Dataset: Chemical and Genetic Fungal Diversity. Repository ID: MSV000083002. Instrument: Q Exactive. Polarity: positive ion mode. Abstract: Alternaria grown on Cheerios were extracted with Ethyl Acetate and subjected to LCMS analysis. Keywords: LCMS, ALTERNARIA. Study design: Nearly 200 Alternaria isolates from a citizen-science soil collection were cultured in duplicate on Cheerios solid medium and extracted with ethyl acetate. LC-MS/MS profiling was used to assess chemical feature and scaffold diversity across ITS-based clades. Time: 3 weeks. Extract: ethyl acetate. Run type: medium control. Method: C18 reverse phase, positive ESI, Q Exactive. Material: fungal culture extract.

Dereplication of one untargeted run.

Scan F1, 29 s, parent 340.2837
| 340.2838 | 100 | (C20H38NO3+ precursor)
| 298.2733 | 78 | (C18H36NO2+ (C2H2O lost))
| 60.0445 | 51 | (C2H6NO+)
| 69.0699 | 42 | (C5H9+)
| 109.1010 | 39 | (C8H13+)
| 96.0443 | 38 | (C5H6NO+)
| 83.0854 | 37 | (C6H11+)
| 81.0699 | 37 | (C6H9+)
| 95.0855 | 36 | (C7H11+)
| 299.0437 | 30 |
| 55.0545 | 29 | (C4H7+)
| 97.1011 | 29 | (C7H13+)
| 280.2632 | 28 | (C18H34NO+ (C2H4O2 lost))
| 57.0702 | 23 | (C4H9+)
| 276.0538 | 15 |
| 224.0913 | 14 |
| 71.0854 | 14 | (C5H11+)
| 272.0793 | 13 |
| 242.9697 | 12 |
| 317.0237 | 12 |
| 133.1007 | 12 | (C10H13+)
| 67.0545 | 11 | (C5H7+)
| 277.0534 | 11 |
| 253.0367 | 11 |
| 135.1166 | 11 | (C10H15+)
| 317.0825 | 10 |
| 79.0538 | 10 | (C6H7+)
| 99.0440 | 10 | (C5H7O2+)
Call: The ion is C20H38NO3+.

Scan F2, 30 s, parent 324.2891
| 62.0601 | 100 | (C2H8NO+)
| 226.9509 | 30 |
| 244.9973 | 28 |
| 276.9943 | 22 |
| 96.0441 | 21 | (C5H6NO+)
| 212.9714 | 20 |
| 81.0698 | 18 | (C6H9+)
| 95.0853 | 16 | (C7H11+)
| 324.2891 | 16 | (C20H38NO2+ precursor)
| 240.9660 | 16 |
| 301.0583 | 15 |
| 230.9817 | 12 |
| 67.0543 | 10 | (C5H7+)
| 83.0854 | 10 | (C6H11+)
| 57.0700 | 9 | (C4H9+)
| 69.0697 | 9 | (C5H9+)
| 165.0652 | 8 |
| 109.1011 | 8 | (C8H13+)
| 71.0854 | 7 | (C5H11+)
| 273.0826 | 7 |
| 135.1167 | 7 | (C10H15+)
| 121.1010 | 7 | (C9H13+)
| 99.0439 | 7 | (C5H7O2+)
| 97.1010 | 7 | (C7H13+)
| 93.0697 | 6 | (C7H9+)
| 265.2521 | 6 | (C18H33O+ (C2H5NO lost))
| 123.1167 | 6 | (C9H15+)
| 226.9869 | 6 |
Call: N-acylethanolamine; NAE 18:2; C20H37NO2; [M+H]+.

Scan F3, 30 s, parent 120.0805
| 120.0805 | 100 | (C8H10N+ precursor)
| 92.0493 | 84 | (C6H6N+ (C2H4 lost))
| 103.0540 | 19 | (C8H7+ (NH3 lost))
| 93.0697 | 17 | (C7H9+ (HCN lost))
| 65.0386 | 16 | (C5H5+ (C3H5N lost))
| 91.0540 | 11 | (C7H7+ (CH3N lost))
| 79.0541 | 5 | (C6H7+ (C2H3N lost))
| 93.0527 | 4 |
| 93.0332 | 3 |
| 118.0647 | 3 |
| 110.0599 | 2 |
| 95.0489 | 2 |
| 97.0074 | 2 |
| 60.0445 | 1 |
| 53.0388 | 1 |
Call: The ion is C8H10N+.

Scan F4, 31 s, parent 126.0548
| 82.0650 | 100 | (C5H8N+ (CO2 lost))
| 126.0547 | 65 | (C6H8NO2+ precursor)
| 109.0282 | 55 | (C6H5O2+ (NH3 lost))
| 84.9595 | 28 |
| 83.0683 | 18 |
| 81.0334 | 17 | (C5H5O+ (CH3NO lost))
| 108.0441 | 12 | (C6H6NO+ (H2O lost))
| 81.0698 | 10 |
| 97.0758 | 9 |
| 98.0599 | 8 | (C5H8NO+ (CO lost))
| 102.9701 | 8 |
| 120.9806 | 4 |
| 85.0508 | 4 |
| 55.0544 | 4 |
| 109.0647 | 4 |
| 70.0651 | 3 |
| 53.0388 | 3 |
| 80.0493 | 3 |
| 79.0542 | 3 |
| 84.0442 | 3 |
| 56.0498 | 3 |
| 83.0491 | 3 |
| 67.0542 | 3 |
| 71.0491 | 3 |
| 110.0237 | 2 |
| 85.0646 | 2 |
| 85.0282 | 2 |
| 109.1009 | 2 |
Call: C6H8NO2+; most likely C6H7NO2 as [M+H]+. No structure assigned.

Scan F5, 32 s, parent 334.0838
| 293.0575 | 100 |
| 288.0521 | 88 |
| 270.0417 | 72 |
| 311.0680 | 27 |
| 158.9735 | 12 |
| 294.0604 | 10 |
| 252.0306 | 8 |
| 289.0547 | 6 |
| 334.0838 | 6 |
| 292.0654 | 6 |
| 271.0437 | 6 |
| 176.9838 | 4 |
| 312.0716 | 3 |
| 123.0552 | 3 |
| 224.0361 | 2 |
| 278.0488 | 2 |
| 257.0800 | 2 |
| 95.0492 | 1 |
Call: No annotation.

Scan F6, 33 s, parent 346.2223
| 102.0912 | 100 | (C5H12NO+)
| 346.2215 | 76 | (C17H32NO6+ precursor)
| 246.1330 | 45 | (C11H20NO5+)
| 123.1165 | 21 | (C9H15+)
| 306.0813 | 16 |
| 206.1024 | 11 | (C8H16NO5+)
| 81.0698 | 10 | (C6H9+)
| 189.0760 | 8 | (C8H13O5+)
| 145.0493 | 8 | (C6H9O4+)
| 109.1010 | 7 | (C8H13+)
| 123.0434 | 7 | (C7H7O2+)
| 95.0491 | 6 | (C6H7O+)
| 62.0602 | 6 | (C2H8NO+)
| 101.0231 | 5 | (C4H5O3+)
| 84.0806 | 5 | (C5H10N+)
| 187.1478 | 4 | (C14H19+)
| 247.1357 | 4 |
| 184.1693 | 4 | (C11H22NO+)
| 95.0852 | 4 | (C7H11+)
| 67.0543 | 4 |
| 85.0647 | 4 |
| 128.1068 | 4 |
| 141.0546 | 4 |
| 145.1012 | 4 |
| 121.1009 | 3 |
| 57.0700 | 3 |
| 107.0850 | 3 |
| 305.0864 | 3 |
Call: C17H32NO6+; most likely C17H31NO6 as [M+H]+. No structure assigned.
Ranked candidates for C17H31NO6 [M+H]+: CC1(C)CC(O)CC(C)(C)N1CCOC(=O)CCC(=O)OCCO (in silico) (16%) | COC(=O)CC(OCCN1C(C)(C)CC(O)CC1(C)C)C(=O)OC (3%) | not listed (81%)

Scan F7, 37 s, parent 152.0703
| 110.0598 | 100 | (C6H8NO+ (C2H2O lost))
| 136.0391 | 89 | (C7H6NO2+ (CH4 lost))
| 152.0701 | 49 | (C8H10NO2+ precursor)
| 83.0490 | 13 | (C5H7O+ (C3H3NO lost))
| 135.0802 | 12 |
| 111.0802 | 12 |
| 128.9863 | 11 |
| 111.9681 | 11 |
| 107.0854 | 10 |
| 93.0697 | 9 | (C7H9+ (CHNO2 lost))
| 79.0541 | 9 | (C6H7+ (C2H3NO2 lost))
| 111.0438 | 8 | (C6H7O2+ (C2H3N lost))
| 107.0489 | 8 | (C7H7O+ (CH3NO lost))
| 125.0958 | 7 |
| 125.0595 | 7 | (C7H9O2+ (HCN lost))
| 129.9857 | 7 |
| 81.0698 | 6 | (C6H9+ (C2HNO2 lost))
| 88.0040 | 5 |
| 135.0438 | 5 | (C8H7O2+ (NH3 lost))
| 67.0542 | 5 | (C5H7+ (C3H3NO2 lost))
| 88.0230 | 5 |
| 105.0697 | 5 |
| 129.9783 | 5 |
| 134.0598 | 5 | (C8H8NO+ (H2O lost))
| 97.0283 | 5 | (C5H5O2+ (C3H5N lost))
| 125.0707 | 5 |
| 111.0628 | 4 |
| 55.0181 | 4 | (C3H3O+ (C5H7NO lost))
Call: The ion is C8H10NO2+.
Ranked candidates for C8H9NO2 [M+H]+: Acetaminophen, CC(=O)Nc1ccc(O)cc1 (19%) | 1-(4-amino-2-hydroxyphenyl)ethanone, CC(=O)c1ccc(N)cc1O (5%) | 3-Acetamidophenol, CC(=O)Nc1cccc(O)c1 (4%) | not listed (72%)

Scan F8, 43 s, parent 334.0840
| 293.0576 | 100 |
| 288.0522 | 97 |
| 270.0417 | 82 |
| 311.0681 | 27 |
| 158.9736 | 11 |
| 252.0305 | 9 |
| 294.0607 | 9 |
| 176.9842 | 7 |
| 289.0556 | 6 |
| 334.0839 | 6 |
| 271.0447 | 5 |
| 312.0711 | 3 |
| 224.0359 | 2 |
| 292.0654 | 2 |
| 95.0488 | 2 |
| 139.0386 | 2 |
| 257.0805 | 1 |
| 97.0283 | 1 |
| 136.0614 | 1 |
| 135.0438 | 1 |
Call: Unassigned.
